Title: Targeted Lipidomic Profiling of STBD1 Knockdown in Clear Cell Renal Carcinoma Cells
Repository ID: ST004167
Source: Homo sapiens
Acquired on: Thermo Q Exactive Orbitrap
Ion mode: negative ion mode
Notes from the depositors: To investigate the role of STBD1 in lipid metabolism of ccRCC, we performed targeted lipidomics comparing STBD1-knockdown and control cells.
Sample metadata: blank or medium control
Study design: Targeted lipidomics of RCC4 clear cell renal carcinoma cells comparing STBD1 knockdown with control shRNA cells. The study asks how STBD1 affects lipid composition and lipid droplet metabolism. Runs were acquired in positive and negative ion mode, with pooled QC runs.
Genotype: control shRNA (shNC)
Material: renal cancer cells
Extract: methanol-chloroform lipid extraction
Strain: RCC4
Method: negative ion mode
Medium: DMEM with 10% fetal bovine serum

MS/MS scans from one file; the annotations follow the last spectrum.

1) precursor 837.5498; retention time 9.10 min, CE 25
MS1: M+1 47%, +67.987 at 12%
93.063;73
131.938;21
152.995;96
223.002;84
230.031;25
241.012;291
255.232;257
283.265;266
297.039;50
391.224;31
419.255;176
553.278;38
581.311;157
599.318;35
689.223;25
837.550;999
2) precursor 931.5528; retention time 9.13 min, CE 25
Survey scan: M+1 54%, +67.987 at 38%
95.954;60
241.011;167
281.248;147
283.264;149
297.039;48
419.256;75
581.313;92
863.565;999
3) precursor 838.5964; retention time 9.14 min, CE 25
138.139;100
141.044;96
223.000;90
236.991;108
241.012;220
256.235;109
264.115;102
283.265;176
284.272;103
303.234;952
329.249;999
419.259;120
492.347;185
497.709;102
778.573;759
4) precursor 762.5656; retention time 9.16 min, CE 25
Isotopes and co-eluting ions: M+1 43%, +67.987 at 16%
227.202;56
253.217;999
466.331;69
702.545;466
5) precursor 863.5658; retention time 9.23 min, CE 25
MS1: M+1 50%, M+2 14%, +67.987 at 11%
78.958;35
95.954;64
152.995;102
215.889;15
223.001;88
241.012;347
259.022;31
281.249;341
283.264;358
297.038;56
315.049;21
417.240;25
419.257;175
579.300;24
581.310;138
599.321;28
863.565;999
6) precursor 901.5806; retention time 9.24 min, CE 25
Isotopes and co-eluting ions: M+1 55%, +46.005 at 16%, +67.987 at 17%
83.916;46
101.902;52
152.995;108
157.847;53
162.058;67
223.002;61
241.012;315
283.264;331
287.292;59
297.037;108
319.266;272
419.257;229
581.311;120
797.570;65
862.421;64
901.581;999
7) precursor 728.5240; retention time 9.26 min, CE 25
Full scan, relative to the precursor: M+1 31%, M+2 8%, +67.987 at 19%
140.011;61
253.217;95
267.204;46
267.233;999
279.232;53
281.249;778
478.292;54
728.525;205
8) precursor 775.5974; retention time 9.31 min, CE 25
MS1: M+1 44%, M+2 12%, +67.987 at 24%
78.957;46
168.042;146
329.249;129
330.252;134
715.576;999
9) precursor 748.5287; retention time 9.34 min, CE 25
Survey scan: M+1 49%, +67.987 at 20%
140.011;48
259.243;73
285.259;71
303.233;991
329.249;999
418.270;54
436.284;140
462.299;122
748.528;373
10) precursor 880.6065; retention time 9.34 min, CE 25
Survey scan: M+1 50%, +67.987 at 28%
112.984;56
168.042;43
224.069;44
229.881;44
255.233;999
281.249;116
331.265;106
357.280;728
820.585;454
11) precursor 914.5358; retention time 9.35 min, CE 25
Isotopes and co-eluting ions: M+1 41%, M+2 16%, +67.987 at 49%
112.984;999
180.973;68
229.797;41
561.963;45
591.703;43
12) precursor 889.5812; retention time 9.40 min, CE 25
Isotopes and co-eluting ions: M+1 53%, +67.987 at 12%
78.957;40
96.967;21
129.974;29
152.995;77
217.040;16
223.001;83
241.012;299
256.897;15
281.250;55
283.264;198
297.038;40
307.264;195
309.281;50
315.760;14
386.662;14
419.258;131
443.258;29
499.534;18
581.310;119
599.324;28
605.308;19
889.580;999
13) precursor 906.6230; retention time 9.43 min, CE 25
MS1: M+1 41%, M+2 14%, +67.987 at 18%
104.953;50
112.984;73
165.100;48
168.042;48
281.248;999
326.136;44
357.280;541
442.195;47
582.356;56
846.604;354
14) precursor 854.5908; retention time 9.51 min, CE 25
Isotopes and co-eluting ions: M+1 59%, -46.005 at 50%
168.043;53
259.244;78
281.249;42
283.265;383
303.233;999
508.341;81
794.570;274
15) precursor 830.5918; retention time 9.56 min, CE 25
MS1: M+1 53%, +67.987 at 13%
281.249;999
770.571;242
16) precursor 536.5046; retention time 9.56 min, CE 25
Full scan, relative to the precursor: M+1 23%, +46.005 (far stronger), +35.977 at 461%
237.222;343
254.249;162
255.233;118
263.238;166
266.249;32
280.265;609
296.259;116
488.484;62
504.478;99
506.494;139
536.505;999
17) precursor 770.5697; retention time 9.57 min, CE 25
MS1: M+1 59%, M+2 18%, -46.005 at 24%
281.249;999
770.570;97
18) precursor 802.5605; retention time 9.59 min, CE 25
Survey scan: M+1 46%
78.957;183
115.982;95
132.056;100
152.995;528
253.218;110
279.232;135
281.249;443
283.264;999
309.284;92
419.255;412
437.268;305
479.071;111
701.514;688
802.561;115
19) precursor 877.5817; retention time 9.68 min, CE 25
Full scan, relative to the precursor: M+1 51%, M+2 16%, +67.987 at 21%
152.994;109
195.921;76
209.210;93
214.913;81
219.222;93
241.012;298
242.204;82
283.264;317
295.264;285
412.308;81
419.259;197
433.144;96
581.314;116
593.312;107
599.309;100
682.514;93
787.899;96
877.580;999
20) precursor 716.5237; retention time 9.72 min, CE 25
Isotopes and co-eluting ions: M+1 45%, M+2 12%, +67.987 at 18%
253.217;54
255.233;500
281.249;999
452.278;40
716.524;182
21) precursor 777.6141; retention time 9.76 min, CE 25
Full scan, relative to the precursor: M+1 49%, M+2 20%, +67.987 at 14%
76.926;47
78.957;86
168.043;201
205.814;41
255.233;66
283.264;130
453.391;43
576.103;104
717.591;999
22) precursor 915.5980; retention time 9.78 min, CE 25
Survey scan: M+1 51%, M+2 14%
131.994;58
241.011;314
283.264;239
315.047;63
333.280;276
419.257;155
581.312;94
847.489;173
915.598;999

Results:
1 (837.5498): Head-group and chain ions give phosphatidylinositol: PI 16:0_18:0, C43H83O13P, [M-H]-.
Assigned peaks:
- m/z 152.995 C3H6O5P-
- m/z 223.002 C6H8O7P-
- m/z 241.012 C6H10O8P-
- m/z 255.232 C16H31O2-
- m/z 283.265 C18H35O2-
- m/z 297.039 C9H14O9P-
- m/z 419.255 C21H40O6P-
- m/z 553.278 C25H46O11P-
- m/z 581.311 C27H50O11P-
- m/z 837.550 C43H82O13P- (precursor)
2 (931.5528): Lipid PI 36:1 (C45H85O13P, [M-H+HCOONa]-); chains and positions are not fixed. This ion alone may not settle the call. Confidence 0.92.
Assigned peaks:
- m/z 281.248 C18H33O2-
- m/z 283.264 C18H35O2-
3 (838.5964): Ion C47H85NO9P-, likely [M+HCOO]- of C46H84NO7P; structure open. Likely class: Glycerophospholipids.
Assigned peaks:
- m/z 241.012 C6H10O8P-
- m/z 283.265 C18H35O2-
- m/z 303.234 C20H31O2-
- m/z 329.249 C22H33O2-
- m/z 419.259 C28H35O3-
- m/z 492.347 C25H51NO6P-
- m/z 778.573 C45H81NO7P- (C2H4O2 lost)
4 (762.5656): The ion is C41H81NO9P-. Confidence 0.98.
Assigned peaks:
- m/z 227.202 C14H27O2-
- m/z 253.217 C16H29O2-
- m/z 466.331 C23H49NO6P-
- m/z 702.545 C39H77NO7P- (C2H4O2 lost)
5 (863.5658): Lipid: PI 18:0_18:1 (C45H85O13P, [M-H]-).
Assigned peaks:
- m/z 152.995 C3H6O5P-
- m/z 223.001 C6H8O7P-
- m/z 241.012 C6H10O8P-
- m/z 259.022 C6H12O9P-
- m/z 281.249 C18H33O2-
- m/z 283.264 C18H35O2-
- m/z 297.038 C9H14O9P-
- m/z 315.049 C9H16O10P-
- m/z 419.257 C21H40O6P-
- m/z 581.310 C27H50O11P-
- m/z 599.321 C27H52O12P-
- m/z 863.565 C45H84O13P- (precursor)
6 (901.5806): [M-H]- of PI 18:0_21:3, C48H87O13P (rule-based lipid annotation).
Assigned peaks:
- m/z 152.995 C3H6O5P-
- m/z 223.002 C6H8O7P-
- m/z 241.012 C6H10O8P-
- m/z 283.264 C18H35O2-
- m/z 297.037 C9H14O9P-
- m/z 419.257 C21H40O6P-
- m/z 797.570 C45H82O9P-
- m/z 901.581 C48H86O13P- (precursor)
7 (728.5240): Head-group and chain ions give phosphatidylethanolamine: PE 17:1_18:1, C40H76NO8P, [M-H]-.
Assigned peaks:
- m/z 253.217 C16H29O2-
- m/z 267.233 C17H31O2-
- m/z 279.232 C18H31O2-
- m/z 281.249 C18H33O2-
- m/z 728.525 C40H75NO8P- (precursor)
8 (775.5974): SM 36:1;O2, C41H83N2O6P, [M+HCOO]-; sphingomyelin by its class-specific fragments. Only the total of carbons and double bonds is known.
Assigned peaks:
- m/z 168.042 C4H11NO4P-
- m/z 329.249 C22H33O2-
- m/z 715.576 C40H80N2O6P- (C2H4O2 lost)
9 (748.5287): The ion is C43H75NO7P-.
Assigned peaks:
- m/z 140.011 C2H7NO4P-
- m/z 259.243 C19H31-
- m/z 285.259 C21H33-
- m/z 303.233 C20H31O2-
- m/z 329.249 C22H33O2-
- m/z 436.284 C21H43NO6P-
- m/z 462.299 C23H45NO6P-
- m/z 748.528 C43H75NO7P- (precursor)
10 (880.6065): Head-group and chain ions give phosphatidylcholine: PC 16:0_24:5, C48H86NO8P, [M+HCOO]-.
Assigned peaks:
- m/z 224.069 C7H15NO5P-
- m/z 255.233 C16H31O2-
- m/z 281.249 C18H33O2-
- m/z 331.265 C22H35O2-
- m/z 357.280 C24H37O2-
- m/z 820.585 C47H83NO8P- (C2H4O2 lost)
11 (914.5358): Unassigned.
12 (889.5812): Level 3: PI 18:0_20:2 | C47H87O13P | [M-H]-.
Assigned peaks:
- m/z 152.995 C3H6O5P-
- m/z 223.001 C6H8O7P-
- m/z 241.012 C6H10O8P-
- m/z 283.264 C18H35O2-
- m/z 297.038 C9H14O9P-
- m/z 307.264 C20H35O2-
- m/z 443.258 C30H35O3-
- m/z 581.310 C27H50O11P-
- m/z 605.308 C29H50O11P-
- m/z 889.580 C47H86O13P- (precursor)
13 (906.6230): PC 18:1_24:5, C50H88NO8P, [M+HCOO]-; phosphatidylcholine by its class-specific fragments.
Assigned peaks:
- m/z 168.042 C4H11NO4P-
- m/z 281.248 C18H33O2-
- m/z 357.280 C24H37O2-
- m/z 582.356 C31H53NO7P-
- m/z 846.604 C49H85NO8P- (C2H4O2 lost)
14 (854.5908): Head-group and chain ions give phosphatidylcholine: PC 18:0_20:4, C46H84NO8P, [M+HCOO]-. Double-bond positions are not determined.
Assigned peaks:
- m/z 168.043 C4H11NO4P-
- m/z 259.244 C19H31-
- m/z 281.249 C18H33O2-
- m/z 283.265 C18H35O2-
- m/z 303.233 C20H31O2-
- m/z 508.341 C25H51NO7P-
- m/z 794.570 C45H81NO8P- (C2H4O2 lost)
15 (830.5918): PC 18:1_18:1, C44H84NO8P, [M+HCOO]-; phosphatidylcholine by its class-specific fragments.
Assigned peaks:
- m/z 281.249 C18H33O2-
- m/z 770.571 C43H81NO8P- (C2H4O2 lost)
16 (536.5046): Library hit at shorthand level: Cer 34:1;O2 | C34H67NO3 | [M-H]-.
Assigned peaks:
- m/z 237.222 C16H29O-
- m/z 254.249 C16H32NO-
- m/z 255.233 C16H31O2-
- m/z 263.238 C18H31O-
- m/z 280.265 C18H34NO-
- m/z 296.259 C18H34NO2-
- m/z 488.484 C33H62NO- (CH4O2 lost)
- m/z 504.478 C33H62NO2- (CH4O lost)
- m/z 506.494 C33H64NO2- (CH2O lost)
- m/z 536.505 C34H66NO3- (precursor)
17 (770.5697): The ion is C43H81NO8P-. Likely class: Glycerophospholipids. Confidence 0.97.
Assigned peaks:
- m/z 281.249 C18H33O2-
- m/z 770.570 C43H81NO8P- (precursor)
18 (802.5605): Ion C43H81NO10P-, likely [M-H]- of C43H82NO10P; structure open. Confidence 0.95.
Chance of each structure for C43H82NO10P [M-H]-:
- CCCCCCCCC=CCCCCCCCC(=O)OC(COC(=O)CCCCCCCCCCCCCCCCC)COP(=O)(O)OCCNCC(=O)O 0.30
- CCCCCCCCC=CCCCCCCCC(=O)OC(COC(=O)CCCCCCCCCCCCCCCCC)COP(=O)(O)OCC(NC)C(=O)O 0.04
- PT(18:0/18:1(9Z)), CCCCCCCCC=CCCCCCCCC(=O)OC(COC(=O)CCCCCCCCCCCCCCCCC)COP(=O)(O)OC(C)C(N)C(=O)O 0.03
- something else 0.63
Assigned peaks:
- m/z 152.995 C3H6O5P-
- m/z 253.218 C16H29O2-
- m/z 279.232 C18H31O2-
- m/z 281.249 C18H33O2-
- m/z 283.264 C18H35O2-
- m/z 419.255 C21H40O6P-
- m/z 437.268 C21H42O7P-
- m/z 701.514 C39H74O8P-
- m/z 802.561 C43H81NO10P- (precursor)
19 (877.5817): Lipid: PI 18:0_19:1 (C46H87O13P, [M-H]-). Double-bond positions are not determined.
Assigned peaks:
- m/z 241.012 C6H10O8P-
- m/z 242.204 C18H26-•
- m/z 283.264 C18H35O2-
- m/z 295.264 C19H35O2-
- m/z 419.259 C28H35O3-
- m/z 877.580 C46H86O13P- (precursor)
20 (716.5237): phosphatidylethanolamine; PE 16:0_18:1; C39H76NO8P; [M-H]-.
Assigned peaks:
- m/z 253.217 C16H29O2-
- m/z 255.233 C16H31O2-
- m/z 281.249 C18H33O2-
- m/z 452.278 C21H43NO7P-
- m/z 716.524 C39H75NO8P- (precursor)
21 (777.6141): Fragments are those of a sphingomyelin. Mass fits SM 36:0;O2, C41H85N2O6P, as [M+HCOO]-.
Assigned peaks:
- m/z 168.043 C4H11NO4P-
- m/z 255.233 C16H31O2-
- m/z 283.264 C18H35O2-
- m/z 717.591 C40H82N2O6P- (C2H4O2 lost)
22 (915.5980): Level 3: PI 18:0_22:3 | C49H89O13P | [M-H]-.
Assigned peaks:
- m/z 241.011 C6H10O8P-
- m/z 283.264 C18H35O2-
- m/z 333.280 C22H37O2-
- m/z 419.257 C21H40O6P-
- m/z 915.598 C49H88O13P- (precursor)
